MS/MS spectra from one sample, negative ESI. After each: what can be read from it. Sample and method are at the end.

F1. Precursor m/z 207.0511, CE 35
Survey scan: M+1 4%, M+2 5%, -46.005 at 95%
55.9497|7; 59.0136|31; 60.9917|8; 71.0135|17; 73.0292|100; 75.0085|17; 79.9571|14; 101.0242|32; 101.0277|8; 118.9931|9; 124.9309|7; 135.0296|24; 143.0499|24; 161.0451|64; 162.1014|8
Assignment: The ion is C7H11O7-. RT 8.9 min.
Assigned peaks: 59.0136 = C2H3O2- | 71.0135 = C3H3O2- | 73.0292 = C3H5O2- | 75.0085 = C2H3O3- | 101.0242 = C4H5O3- | 135.0296 = C4H7O5- | 161.0451 = C6H9O5-

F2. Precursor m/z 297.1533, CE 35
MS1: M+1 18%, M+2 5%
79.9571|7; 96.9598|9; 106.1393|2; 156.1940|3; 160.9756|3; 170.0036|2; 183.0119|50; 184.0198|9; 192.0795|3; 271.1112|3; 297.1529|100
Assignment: Likely formula C16H26O3S ([M-H]-, ion C16H25O3S-). Likely class: Benzene and substituted derivatives. RT 8.9 min.
Possible structures for C16H26O3S [M-H]- (probability): 4-decan-3-ylbenzenesulfonic acid, CCCCCCCC(CC)c1ccc(S(=O)(=O)O)cc1: 0.18 | 4-decan-2-ylbenzenesulfonic acid, CCCCCCCCC(C)c1ccc(S(=O)(=O)O)cc1: 0.07 | 4-decylbenzenesulfonic acid, CCCCCCCCCCc1ccc(S(=O)(=O)O)cc1: 0.05 | 4-decan-5-ylbenzenesulfonic acid, CCCCCC(CCCC)c1ccc(S(=O)(=O)O)cc1: 0.04 | C10-LAS, CCCCCCC(CCC)c1ccc(S(=O)(=O)O)cc1: 0.04 | something else: 0.62
Assigned peaks: 183.0119 = C8H7O3S- | 184.0198 = C8H8O3S-• | 297.1529 = precursor

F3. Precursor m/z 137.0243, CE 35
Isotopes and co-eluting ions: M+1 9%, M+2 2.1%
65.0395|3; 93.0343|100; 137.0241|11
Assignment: Likely formula C7H6O3 ([M-H]-, ion C7H5O3-). RT 8.8 min.
Possible structures for C7H6O3 [M-H]- (probability): Salicylic acid, O=C(O)c1ccccc1O: 0.41 | 4-Hydroxybenzoic acid, O=C(O)c1ccc(O)cc1: 0.10 | 3-(furan-3-yl)prop-2-enoic acid, O=C(O)C=Cc1ccoc1: 0.04 | something else: 0.45
Assigned peaks: 93.0343 = C6H5O- | 137.0241 = precursor

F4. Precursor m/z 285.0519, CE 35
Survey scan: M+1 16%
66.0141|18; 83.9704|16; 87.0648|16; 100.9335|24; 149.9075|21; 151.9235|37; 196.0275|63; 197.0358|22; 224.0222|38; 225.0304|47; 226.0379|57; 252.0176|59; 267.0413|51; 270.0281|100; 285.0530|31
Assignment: Ion formula probably C14H9N2O5-. RT 8.9 min.

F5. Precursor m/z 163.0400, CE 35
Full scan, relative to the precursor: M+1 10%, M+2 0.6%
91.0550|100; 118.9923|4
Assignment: Likely formula C9H8O3 ([M-H]-, ion C9H7O3-). RT 8.9 min.
Possible structures for C9H8O3 [M-H]- (probability): Phenylpyruvic acid, O=C(O)C(=O)Cc1ccccc1: 0.36 | something else: 0.64
Assigned peaks: 91.0550 = C7H7-

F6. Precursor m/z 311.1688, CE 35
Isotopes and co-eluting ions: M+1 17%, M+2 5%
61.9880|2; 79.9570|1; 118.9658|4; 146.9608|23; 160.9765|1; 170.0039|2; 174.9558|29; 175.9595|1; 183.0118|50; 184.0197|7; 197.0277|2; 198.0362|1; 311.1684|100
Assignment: Likely formula C17H28O3S ([M-H]-, ion C17H27O3S-). Likely class: Benzene and substituted derivatives. RT 8.9 min.
Possible structures for C17H28O3S [M-H]- (probability): 4-undecan-3-ylbenzenesulfonic acid, CCCCCCCCC(CC)c1ccc(S(=O)(=O)O)cc1: 0.12 | 4-undecan-6-ylbenzenesulfonic acid, CCCCCC(CCCCC)c1ccc(S(=O)(=O)O)cc1: 0.11 | 4-undecan-2-ylbenzenesulfonic acid, CCCCCCCCCC(C)c1ccc(S(=O)(=O)O)cc1: 0.06 | C11-LAS, CCCCCCC(CCCC)c1ccc(S(=O)(=O)O)cc1: 0.05 | something else: 0.66
Assigned peaks: 183.0118 = C8H7O3S- | 184.0197 = C8H8O3S-• | 197.0277 = C9H9O3S- | 311.1684 = precursor

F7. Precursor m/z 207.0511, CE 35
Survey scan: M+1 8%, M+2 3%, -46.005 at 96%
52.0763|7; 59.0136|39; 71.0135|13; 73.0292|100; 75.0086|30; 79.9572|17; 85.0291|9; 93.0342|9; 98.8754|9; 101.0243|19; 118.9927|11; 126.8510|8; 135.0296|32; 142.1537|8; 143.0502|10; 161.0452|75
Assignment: The ion is C7H11O7-. RT 8.7 min.
Assigned peaks: 59.0136 = C2H3O2- | 71.0135 = C3H3O2- | 73.0292 = C3H5O2- | 75.0086 = C2H3O3- | 85.0291 = C4H5O2- | 93.0342 = C6H5O- | 101.0243 = C4H5O3- | 135.0296 = C4H7O5- | 161.0452 = C6H9O5-

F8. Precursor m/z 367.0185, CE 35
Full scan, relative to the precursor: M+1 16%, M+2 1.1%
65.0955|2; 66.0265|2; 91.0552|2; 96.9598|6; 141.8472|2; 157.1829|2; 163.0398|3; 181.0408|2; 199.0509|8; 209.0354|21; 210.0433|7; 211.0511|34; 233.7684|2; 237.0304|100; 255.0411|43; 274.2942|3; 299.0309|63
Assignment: Likely formula C14H8N2O6 ([M-H+HCOONa]-, ion C15H8N2NaO8-). Likely class: Diazanaphthalenes. Another ion of the same compound would help confirm this. RT 8.9 min.
Assigned peaks: 199.0509 = C11H7N2O2- | 211.0511 = C12H7N2O2- | 255.0411 = C13H7N2O4-

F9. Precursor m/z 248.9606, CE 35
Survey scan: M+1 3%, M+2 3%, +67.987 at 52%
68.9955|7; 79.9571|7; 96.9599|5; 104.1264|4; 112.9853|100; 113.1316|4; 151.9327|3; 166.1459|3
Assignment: No annotation. RT 8.8 min.

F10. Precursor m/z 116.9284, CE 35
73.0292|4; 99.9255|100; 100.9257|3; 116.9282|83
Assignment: No confident match or formula. RT 8.6 min.

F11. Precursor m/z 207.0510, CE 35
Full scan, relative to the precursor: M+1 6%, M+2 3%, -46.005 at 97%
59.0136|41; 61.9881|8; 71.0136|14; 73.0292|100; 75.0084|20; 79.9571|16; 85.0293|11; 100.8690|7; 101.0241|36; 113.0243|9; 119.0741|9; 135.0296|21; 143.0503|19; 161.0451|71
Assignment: The ion is C7H11O7-. Likely class: Organooxygen compounds. RT 8.8 min.
Assigned peaks: 59.0136 = C2H3O2- | 71.0136 = C3H3O2- | 73.0292 = C3H5O2- | 75.0084 = C2H3O3- | 85.0293 = C4H5O2- | 101.0241 = C4H5O3- | 113.0243 = C5H5O3- | 135.0296 = C4H7O5- | 161.0451 = C6H9O5-

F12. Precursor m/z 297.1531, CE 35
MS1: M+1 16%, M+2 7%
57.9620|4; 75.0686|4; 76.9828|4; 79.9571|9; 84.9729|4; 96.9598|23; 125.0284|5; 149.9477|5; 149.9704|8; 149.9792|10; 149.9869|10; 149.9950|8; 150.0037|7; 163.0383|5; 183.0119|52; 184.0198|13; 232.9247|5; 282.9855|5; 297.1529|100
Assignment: Likely formula C16H26O3S ([M-H]-, ion C16H25O3S-). Likely class: Benzene and substituted derivatives. RT 8.7 min.
Possible structures for C16H26O3S [M-H]- (probability): 4-decan-2-ylbenzenesulfonic acid, CCCCCCCCC(C)c1ccc(S(=O)(=O)O)cc1: 0.07 | 4-decan-3-ylbenzenesulfonic acid, CCCCCCCC(CC)c1ccc(S(=O)(=O)O)cc1: 0.05 | C10-LAS, CCCCCCC(CCC)c1ccc(S(=O)(=O)O)cc1: 0.04 | 4-decan-5-ylbenzenesulfonic acid, CCCCCC(CCCC)c1ccc(S(=O)(=O)O)cc1: 0.04 | 4-decylbenzenesulfonic acid, CCCCCCCCCCc1ccc(S(=O)(=O)O)cc1: 0.03 | something else: 0.77
Assigned peaks: 125.0284 = C3H9O3S- | 183.0119 = C8H7O3S- | 184.0198 = C8H8O3S-• | 297.1529 = precursor

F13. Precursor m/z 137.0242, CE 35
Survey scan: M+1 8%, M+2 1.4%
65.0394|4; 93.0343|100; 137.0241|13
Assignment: Likely formula C7H6O3 ([M-H]-, ion C7H5O3-). RT 8.7 min.
Possible structures for C7H6O3 [M-H]- (probability): Salicylic acid, O=C(O)c1ccccc1O: 0.39 | 4-Hydroxybenzoic acid, O=C(O)c1ccc(O)cc1: 0.13 | 5-oxocyclohexa-1,3-diene-1-carboxylic acid, O=C1C=CC=C(C(=O)O)C1: 0.04 | something else: 0.44
Assigned peaks: 65.0394 = C5H5- | 93.0343 = C6H5O- | 137.0241 = precursor

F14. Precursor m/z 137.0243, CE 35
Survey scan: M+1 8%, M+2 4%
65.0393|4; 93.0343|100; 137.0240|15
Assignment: Likely formula C7H6O3 ([M-H]-, ion C7H5O3-). RT 8.9 min.
Possible structures for C7H6O3 [M-H]- (probability): Salicylic acid, O=C(O)c1ccccc1O: 0.36 | 7-oxabicyclo[4.1.0]hepta-2,4-diene-2-carboxylic acid, O=C(O)C1=CC=CC2OC12: 0.09 | 4-Hydroxybenzoic acid, O=C(O)c1ccc(O)cc1: 0.08 | something else: 0.47
Assigned peaks: 93.0343 = C6H5O- | 137.0240 = precursor

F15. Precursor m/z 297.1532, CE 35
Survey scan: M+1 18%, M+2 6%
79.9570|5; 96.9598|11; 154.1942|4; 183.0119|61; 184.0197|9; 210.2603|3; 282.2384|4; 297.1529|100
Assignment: Likely formula C16H26O3S ([M-H]-, ion C16H25O3S-). Likely class: Benzene and substituted derivatives. RT 8.8 min.
Possible structures for C16H26O3S [M-H]- (probability): 4-decan-3-ylbenzenesulfonic acid, CCCCCCCC(CC)c1ccc(S(=O)(=O)O)cc1: 0.18 | 4-decan-2-ylbenzenesulfonic acid, CCCCCCCCC(C)c1ccc(S(=O)(=O)O)cc1: 0.07 | 4-decylbenzenesulfonic acid, CCCCCCCCCCc1ccc(S(=O)(=O)O)cc1: 0.05 | 4-decan-5-ylbenzenesulfonic acid, CCCCCC(CCCC)c1ccc(S(=O)(=O)O)cc1: 0.04 | C10-LAS, CCCCCCC(CCC)c1ccc(S(=O)(=O)O)cc1: 0.04 | something else: 0.62
Assigned peaks: 183.0119 = C8H7O3S- | 184.0197 = C8H8O3S-• | 297.1529 = precursor

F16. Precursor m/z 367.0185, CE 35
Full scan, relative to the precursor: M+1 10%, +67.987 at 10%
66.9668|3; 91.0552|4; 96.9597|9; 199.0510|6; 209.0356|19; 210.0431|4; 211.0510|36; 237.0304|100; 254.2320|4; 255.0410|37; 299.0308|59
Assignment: Likely formula C14H8N2O6 ([M-H+HCOONa]-, ion C15H8N2NaO8-). Likely class: Diazanaphthalenes. Another ion of the same compound would help confirm this. RT 8.8 min.
Assigned peaks: 199.0510 = C11H7N2O2- | 211.0510 = C12H7N2O2- | 255.0410 = C13H7N2O4-

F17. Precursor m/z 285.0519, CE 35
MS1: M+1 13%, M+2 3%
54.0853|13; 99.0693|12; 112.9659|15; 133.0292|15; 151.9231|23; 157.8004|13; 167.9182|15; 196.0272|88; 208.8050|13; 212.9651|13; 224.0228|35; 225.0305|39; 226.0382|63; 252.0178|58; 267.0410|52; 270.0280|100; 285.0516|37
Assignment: Ion formula probably C14H9N2O5-. RT 8.8 min.
Assigned peaks: 133.0292 = C8H5O2- | 285.0516 = precursor

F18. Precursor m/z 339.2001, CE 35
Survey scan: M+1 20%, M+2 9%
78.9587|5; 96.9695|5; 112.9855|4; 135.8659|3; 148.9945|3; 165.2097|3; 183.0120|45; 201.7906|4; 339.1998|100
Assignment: Likely formula C19H32O3S ([M-H]-, ion C19H31O3S-). Likely class: Benzene and substituted derivatives. RT 8.9 min.
Possible structures for C19H32O3S [M-H]- (probability): 4-tridecan-3-ylbenzenesulfonic acid, CCCCCCCCCCC(CC)c1ccc(S(=O)(=O)O)cc1: 0.08 | 4-tridecan-7-ylbenzenesulfonic acid, CCCCCCC(CCCCCC)c1ccc(S(=O)(=O)O)cc1: 0.05 | 4-tridecan-4-ylbenzenesulfonic acid, CCCCCCCCCC(CCC)c1ccc(S(=O)(=O)O)cc1: 0.05 | 4-tridecylbenzenesulfonic acid, CCCCCCCCCCCCCc1ccc(S(=O)(=O)O)cc1: 0.03 | something else: 0.79
Assigned peaks: 183.0120 = C8H7O3S- | 339.1998 = precursor

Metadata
Species: Homo sapiens
Mass spectrometer: Thermo Fusion Tribrid Orbitrap
Clinical group: ulcerative colitis
Material: colon biopsy
Treatment: before FMT-AID
Sample: chromatography: Reversed phase; ACQUITY UPLC CSH C18 (100 x 1 mm, 1.7 um); factor: Pre-FMT
Data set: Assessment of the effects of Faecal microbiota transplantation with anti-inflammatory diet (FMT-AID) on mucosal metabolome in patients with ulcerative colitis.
